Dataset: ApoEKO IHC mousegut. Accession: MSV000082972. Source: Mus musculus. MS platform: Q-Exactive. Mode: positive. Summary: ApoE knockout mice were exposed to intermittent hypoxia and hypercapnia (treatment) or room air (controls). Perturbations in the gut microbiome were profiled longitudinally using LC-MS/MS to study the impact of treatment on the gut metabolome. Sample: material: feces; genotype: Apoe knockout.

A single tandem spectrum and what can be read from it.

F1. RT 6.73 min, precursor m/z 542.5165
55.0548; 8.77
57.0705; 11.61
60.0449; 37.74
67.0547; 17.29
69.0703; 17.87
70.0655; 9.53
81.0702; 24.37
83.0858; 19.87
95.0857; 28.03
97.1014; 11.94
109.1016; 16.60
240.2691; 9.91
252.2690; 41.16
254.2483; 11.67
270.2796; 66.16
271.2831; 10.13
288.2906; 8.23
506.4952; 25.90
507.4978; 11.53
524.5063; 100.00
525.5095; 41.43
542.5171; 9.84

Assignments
F1 (542.5165): Ion C33H68NO4+, likely [M+H]+ of C33H67NO4; structure open. Likely class: Sphingolipids.
Peak assignments: 542.5171 precursor; 524.5063 C33H66NO3+; 506.4952 C33H64NO2+; 288.2906 C17H38NO2+; 270.2796 C17H36NO+; 254.2483 C16H32NO+; 252.2690 C17H34N+; 240.2691 C16H34N+; 109.1016 C8H13+; 97.1014 C7H13+; 95.0857 C7H11+; 83.0858 C6H11+; 81.0702 C6H9+; 70.0655 C4H8N+; 69.0703 C5H9+; 67.0547 C5H7+; 60.0449 C2H6NO+; 57.0705 C4H9+; 55.0548 C4H7+
